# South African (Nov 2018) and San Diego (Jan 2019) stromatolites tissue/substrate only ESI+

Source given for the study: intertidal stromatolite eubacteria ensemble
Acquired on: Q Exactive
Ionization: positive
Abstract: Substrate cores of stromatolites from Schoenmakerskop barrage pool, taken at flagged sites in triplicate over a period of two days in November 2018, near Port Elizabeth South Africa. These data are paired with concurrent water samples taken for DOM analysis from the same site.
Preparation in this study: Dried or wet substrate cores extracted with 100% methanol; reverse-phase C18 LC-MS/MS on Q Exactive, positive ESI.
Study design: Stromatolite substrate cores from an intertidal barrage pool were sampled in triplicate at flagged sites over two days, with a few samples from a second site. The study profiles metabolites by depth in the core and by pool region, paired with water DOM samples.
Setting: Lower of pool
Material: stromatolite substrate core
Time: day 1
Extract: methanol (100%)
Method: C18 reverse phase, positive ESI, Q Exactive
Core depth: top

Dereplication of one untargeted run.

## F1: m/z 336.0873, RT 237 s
114.909: 47 / 130.029: 66 / 156.044: 500 = C10H6NO+ loss of C9H8O4 / 162.055: 69 = C9H8NO2+ loss of C10H6O3 / 174.055: 333 = C10H8NO2+ loss of C9H6O3 / 184.039: 1000 = C11H6NO2+ loss of C8H8O3 / 202.050: 576 = C11H8NO3+ loss of C8H6O2 / 212.035: 93 / 220.076: 110 = C15H10NO+ loss of C4H4O4 / 248.071: 970 = C16H10NO2+ loss of C3H4O3 / 249.079: 76 / 276.066: 741 = C17H10NO3+ loss of C2H4O2 / 278.083: 61 / 281.844: 40 / 290.081: 45 = C18H12NO3+ loss of CH2O2 / 291.083: 202 / 306.078: 53 = C18H12NO4+ loss of CH2O / 336.087: 213 = C19H14NO5+ (precursor)
The ion is C19H14NO5+.

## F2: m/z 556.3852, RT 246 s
100.112: 45 = C6H14N+ / 151.112: 62 = C10H15O+ / 236.150: 108 = C10H22NO5+ / 275.237: 38 / 303.232: 141 = C20H31O2+ / 435.311: 41 = C26H43O5+ loss of C4H11NO3 / 538.374: 1000 = C30H52NO7+ loss of H2O
Tentative composition C30H54NO8+.

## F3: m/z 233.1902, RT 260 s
79.055: 111 = C6H7+ loss of C10H18O / 81.070: 146 = C6H9+ loss of C10H16O / 93.070: 232 = C7H9+ loss of C9H16O / 95.086: 117 = C7H11+ loss of C9H14O / 107.086: 105 = C8H11+ loss of C8H14O / 121.101: 196 = C9H13+ loss of C7H12O / 131.085: 141 = C10H11+ loss of C6H14O / 133.101: 171 = C10H13+ loss of C6H12O / 135.117: 334 = C10H15+ loss of C6H10O / 145.101: 158 = C11H13+ loss of C5H12O / 147.117: 166 = C11H15+ loss of C5H10O / 149.133: 299 = C11H17+ loss of C5H8O / 159.117: 122 = C12H15+ loss of C4H10O / 173.133: 191 = C13H17+ loss of C3H8O / 204.098: 345 / 205.105: 173 / 215.180: 773 = C16H23+ loss of H2O / 233.190: 1000 = C16H25O+ (precursor)
The ion is C16H25O+.

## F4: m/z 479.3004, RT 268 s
85.029: 268 = C4H5O2+ / 87.044: 59 = C4H7O2+ / 126.154: 47 / 141.055: 54 = C7H9O3+ / 149.096: 73 = C10H13O+ / 151.112: 466 = C10H15O+ / 163.111: 103 = C11H15O+ / 177.128: 98 = C12H17O+ / 232.746: 50 / 275.237: 198 = C19H31O+ / 303.232: 1000 = C20H31O2+ loss of C7H12O5 / 321.243: 81 = C20H33O3+ loss of C7H10O4 / 348.203: 51 / 377.269: 48 = C23H37O4+ loss of C4H6O3 / 438.194: 59 / 479.301: 433 = C27H43O7+ (precursor)
The ion is C27H43O7+.

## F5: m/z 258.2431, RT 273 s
83.086: 40 / 97.101: 78 = C7H13+ loss of C8H19NO2 / 111.117: 55 = C8H15+ loss of C7H17NO2 / 198.222: 1000 = C13H28N+ loss of C2H4O2 / 240.232: 312 = C15H30NO+ loss of H2O / 258.244: 73 = C15H32NO2+ (precursor)
C15H32NO2+; most likely C15H31NO2 as [M+H]+. No structure assigned.
Candidates for C15H31NO2 [M+H]+, with the chance of each: 20% Clavaminol N, CC(=O)NC(C)C(O)CCCCCCCC(C)C; 7% N-(11-hydroxy-11-methyldodecyl)acetamide, CC(=O)NCCCCCCCCCCC(C)(C)O (in silico); 6% CCCCCCCCCCC(O)C(C)NC(C)=O (in silico); 67% not listed

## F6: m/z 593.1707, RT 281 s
121.028: 275 = C7H5O2+ / 385.134: 154 = C14H25O12+ / 387.114: 79 = C13H23O13+ / 411.112: 66 = C15H23O13+ loss of C9H10O4 / 412.119: 81 = C15H24O13+• / 413.128: 113 = C15H25O13+ loss of C9H8O4 / 415.108: 142 = C14H23O14+ loss of C10H10O3 / 447.137: 129 = C15H27O15+ loss of C9H6O2 / 477.159: 562 = C20H29O13+ loss of C4H4O4 / 478.168: 181 = C20H30O13+• / 487.142: 77 / 488.154: 108 = C21H28O13+• / 504.146: 61 = C21H28O14+• / 505.155: 594 = C21H29O14+ loss of C3H4O3 / 506.162: 274 = C21H30O14+• / 533.149: 275 = C22H29O15+ loss of C2H4O2 / 561.148: 58 = C23H29O16+ loss of CH4O / 593.171: 1000 = C24H33O17+ (precursor)
Precursor ion composition C24H33O17+; no structure assigned.

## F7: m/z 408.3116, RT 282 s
79.054: 33 / 81.070: 157 = C6H9+ / 93.070: 74 = C7H9+ / 95.086: 131 = C7H11+ / 107.085: 89 = C8H11+ / 109.101: 84 = C8H13+ / 121.101: 48 = C9H13+ / 123.117: 102 = C9H15+ / 135.117: 39 / 136.062: 1000 = C5H6N5+ / 137.133: 82 = C10H17+ / 149.133: 92 = C11H17+ / 161.131: 38 / 163.148: 58 = C12H19+ / 175.147: 36 / 217.195: 50 = C16H25+ loss of C9H13N5 / 273.255: 41 / 408.312: 113 = C25H38N5+ (precursor)
C25H38N5+; most likely C25H37N5 as [M+H]+. No structure assigned.
Candidates for C25H37N5 [M+H]+, with the chance of each: 7% C=C1CCC2C(C)(C)CCCC2(C)C1CCC(C)=CCn1cnc2ncnc(N)c21 (in silico); 5% CC(C)=CCCC(C)=CCCC(C)=CCCC(C)=CCn1cnc2ncnc(N)c21; 4% CC(=CCn1cnc2ncnc(N)c21)CCC1(C)C(C)CCC2(C)C(C)=CCCC21 (in silico); 3% CC(=CCn1cnc2ncnc(N)c21)CCC1(C)C2=CCCC(C)(C)C2CCC1C (in silico); 81% not listed

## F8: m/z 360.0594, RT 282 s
117.070: 86 = C9H9+ / 129.903: 54 / 159.068: 163 = C10H9NO+• / 164.864: 69 / 179.086: 120 = C14H11+ loss of C4H8BrNO2 / 220.112: 124 = C16H14N+ loss of C2H5BrO2 / 232.114: 71 / 248.106: 476 = C17H14NO+ loss of CH5BrO / 249.115: 1000 = C17H15NO+• / 300.038: 110 = C16H15BrN+ loss of C2H4O2 / 301.218: 73 / 308.050: 67 / 328.033: 291 = C17H15BrNO+ loss of CH4O
C18H19BrNO2+; most likely C18H18BrNO2 as [M+H]+. No structure assigned.

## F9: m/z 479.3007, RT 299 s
81.070: 37 / 85.029: 146 = C4H5O2+ / 107.085: 38 / 109.065: 32 / 109.101: 37 / 121.101: 32 / 141.054: 31 / 149.096: 114 = C10H13O+ / 151.112: 341 = C10H15O+ / 177.127: 57 = C12H17O+ / 275.237: 271 = C19H31O+ / 303.232: 1000 = C20H31O2+ loss of C7H12O5 / 321.243: 49 = C20H33O3+ loss of C7H10O4 / 479.300: 410 = C27H43O7+ (precursor)
The ion is C27H43O7+.

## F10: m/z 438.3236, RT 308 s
81.070: 75 = C6H9+ / 93.070: 36 / 95.086: 75 = C7H11+ / 107.086: 62 = C8H11+ / 109.102: 46 = C8H13+ / 121.102: 41 = C9H13+ / 149.133: 31 / 166.073: 1000 = C6H8N5O+ / 178.072: 398 = C7H8N5O+ / 438.323: 958 = C26H40N5O+ (precursor)
C26H40N5O+; most likely C26H39N5O as [M+H]+. No structure assigned.
Candidates for C26H39N5O [M+H]+, with the chance of each: 14% C=C1CCC2C(C)(C)CCCC2(C)C1CCC(C)=CCn1c(=O)n(C)c2ncnc(N)c21; 9% CC(=CCn1c(=O)n(C)c2ncnc(N)c21)CCC1(C)C(C)CCC2(C)C(C)=CCCC21; 4% C=C1CCC2C(C)(C)CCCC2(C)C1CCC(C)=CCn1c[n+](C)c2ncnc(N[O-])c21; 73% not listed

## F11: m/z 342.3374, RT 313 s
80.949: 41 / 81.070: 129 = C6H9+ / 83.086: 85 = C6H11+ / 87.977: 67 / 89.028: 47 / 95.086: 123 = C7H11+ / 97.102: 53 = C7H13+ / 109.101: 101 = C8H13+ / 306.315: 137 = C21H40N+ loss of 2 H2O / 317.148: 44 / 324.326: 1000 = C21H42NO+ loss of H2O / 342.337: 411 = C21H44NO2+ (precursor)
C21H44NO2+; most likely C21H43NO2 as [M+H]+. No structure assigned.

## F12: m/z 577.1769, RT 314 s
272.869: 31 / 399.423: 33 / 490.167: 85 / 517.154: 59 = C22H29O14+ loss of C2H4O2 / 518.163: 132 = C22H30O14+• / 533.149: 50 = C22H29O15+ loss of C2H4O / 534.158: 1000 = C22H30O15+• / 545.150: 102 = C23H29O15+ loss of CH4O / 546.156: 173 = C23H30O15+• / 549.181: 558 = C23H33O15+ loss of CO / 577.177: 635 = C24H33O16+ (precursor)
Ion C24H33O16+; neutral C24H32O16, RDBE 9; structure open.

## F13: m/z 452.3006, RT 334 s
79.054: 154 = C6H7+ / 85.029: 1000 = C4H5O2+ / 91.054: 192 = C7H7+ / 93.070: 163 = C7H9+ / 95.085: 191 = C7H11+ / 105.070: 246 = C8H9+ / 119.086: 366 = C9H11+ / 131.086: 158 = C10H11+ / 133.101: 217 = C10H13+ / 141.054: 324 = C7H9O3+ / 145.101: 156 = C11H13+ / 147.117: 202 = C11H15+ / 159.117: 156 = C12H15+ / 161.133: 424 = C12H17+ / 175.148: 335 = C13H19+ / 241.194: 301 = C18H25+ / 259.205: 237 = C18H27O+ loss of C7H15NO5 / 333.243: 205 = C21H33O3+ loss of C4H9NO3
C25H42NO6+; most likely C25H38O6 as [M+NH4]+. No structure assigned.

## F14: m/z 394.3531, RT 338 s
81.971: 58 / 85.101: 614 = C6H13+ / 89.060: 1000 / 99.117: 73 = C7H15+ / 133.086: 642 / 151.096: 101 = C6H15O4+ / 177.112: 128 / 195.123: 841 = C8H19O5+ loss of C13H29N / 213.190: 74 / 294.086: 66 / 315.233: 71 / 377.326: 926 = C21H45O5+ loss of NH3
C21H48NO5+; most likely C21H44O5 as [M+NH4]+. No structure assigned.
Candidates for C21H44O5 [M+NH4]+, with the chance of each: 39% 2-[2-[2-(2-tridecoxyethoxy)ethoxy]ethoxy]ethanol, CCCCCCCCCCCCCOCCOCCOCCOCCO; 11% 2-[2-[2-[2-(11-methyldodecoxy)ethoxy]ethoxy]ethoxy]ethanol, CC(C)CCCCCCCCCCOCCOCCOCCOCCO; 3% CCCCCCCCCC(C)CCOCCOCCOCCOCCO (in silico); 47% not listed

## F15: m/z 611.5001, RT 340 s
81.070: 47 = C6H9+ / 84.081: 357 = C5H10N+ / 111.092: 41 = C6H11N2+ / 112.075: 51 = C6H10NO+ / 116.071: 137 = C5H10NO2+ / 129.102: 900 = C6H13N2O+ / 130.087: 35 / 147.113: 86 = C6H15N2O2+ / 155.082: 40 = C7H11N2O2+ / 334.956: 36 / 401.354: 112 / 406.332: 74 = C25H44NO3+ / 419.363: 161 = C26H47N2O2+ loss of C9H20O4 / 437.373: 252 = C26H49N2O3+ loss of C9H18O3 / 497.120: 33 / 576.267: 35 / 611.500: 1000 = C35H67N2O6+ (precursor)
Tentative composition C35H67N2O6+.

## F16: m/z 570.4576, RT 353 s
85.101: 217 = C6H13+ / 87.044: 58 = C4H7O2+ / 89.060: 1000 = C4H9O2+ / 113.132: 59 = C8H17+ / 133.086: 797 = C6H13O3+ / 177.113: 177 = C8H17O4+ / 241.145: 60 / 271.265: 78 / 307.375: 58 / 344.831: 54 / 371.229: 107 = C16H35O9+ loss of C13H29N / 483.324: 60 / 553.428: 89
C29H64NO9+; most likely C29H60O9 as [M+NH4]+. No structure assigned.
Candidates for C29H60O9 [M+NH4]+, with the chance of each: 26% CCCCCCCCCCCC(C)OCCOCCOCCOCCOCCOCCOCCOCCO; 14% CCCCCCCCCCCCCOCCOCCOCCOCCOCCOCCOCCOCCO; 4% CCCCCCCCCCC(CC)OCCOCCOCCOCCOCCOCCOCCOCCO (in silico); 3% CCCCCCC(CCCCCC)OCCOCCOCCOCCOCCOCCOCCOCCO (in silico); 53% not listed

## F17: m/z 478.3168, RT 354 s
79.054: 240 = C6H7+ / 81.070: 337 = C6H9+ / 85.028: 1000 = C4H5O2+ / 91.054: 345 = C7H7+ / 93.070: 260 = C7H9+ / 105.070: 217 = C8H9+ / 117.070: 279 = C9H9+ / 119.086: 412 = C9H11+ / 121.101: 240 = C9H13+ / 131.086: 447 = C10H11+ / 133.102: 238 = C10H13+ / 141.055: 186 = C7H9O3+ / 145.101: 281 = C11H13+ / 159.117: 316 = C12H15+ / 173.133: 198 = C13H17+ / 187.148: 241 = C14H19+ / 201.164: 472 = C15H21+ / 267.211: 263 = C20H27+
C27H44NO6+; most likely C27H40O6 as [M+NH4]+. No structure assigned.

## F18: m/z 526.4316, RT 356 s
85.101: 269 = C6H13+ / 87.044: 34 / 89.060: 1000 / 99.117: 36 / 117.091: 43 = C6H13O2+ / 133.086: 689 / 177.112: 233 / 221.139: 35 / 271.264: 52 = C17H35O2+ / 283.175: 49 = C12H27O7+ / 315.290: 46 / 327.202: 182 = C14H31O8+ loss of C13H29N / 509.403: 195 = C27H57O8+ loss of NH3 / 526.430: 35 = C27H60NO8+ (precursor)
C27H60NO8+; most likely C27H56O8 as [M+NH4]+. No structure assigned.
Candidates for C27H56O8 [M+NH4]+, with the chance of each: 19% CCCCCCCCCCCCCOCCOCCOCCOCCOCCOCCOCCO; 10% CCCCCCCCCCCC(C)OCCOCCOCCOCCOCCOCCOCCO (in silico); 71% not listed

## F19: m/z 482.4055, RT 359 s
85.101: 235 = C6H13+ / 89.060: 1000 / 111.117: 34 / 117.091: 35 / 133.086: 580 / 177.112: 207 / 183.211: 34 / 195.123: 37 / 239.148: 32 / 271.263: 41 / 283.175: 271 = C12H27O7+ loss of C13H29N / 465.378: 214 = C25H53O7+ loss of NH3
C25H56NO7+; most likely C25H52O7 as [M+NH4]+. No structure assigned. Likely class: Organooxygen compounds.
Candidates for C25H52O7 [M+NH4]+, with the chance of each: 30% CCCCCCCCCCCCCOCCOCCOCCOCCOCCOCCO; 9% CC(C)CCCCCCCCCCOCCOCCOCCOCCOCCOCCO; 61% not listed

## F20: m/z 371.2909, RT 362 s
95.086: 66 = C7H11+ / 109.101: 78 = C8H13+ / 119.086: 56 = C9H11+ / 121.101: 79 = C9H13+ / 136.112: 488 = C9H14N+ / 137.096: 170 = C9H13O+ / 155.107: 360 = C9H15O2+ / 164.107: 276 = C10H14NO+ / 182.118: 1000 = C10H16NO2+ loss of C10H23NO2 / 200.128: 1000 = C10H18NO3+ loss of C10H21NO / 242.140: 83 = C12H20NO4+ loss of C8H19N / 312.253: 96 = C18H34NO3+ loss of C2H5NO
C20H39N2O4+; most likely C20H35NO4 as [M+NH4]+. No structure assigned.
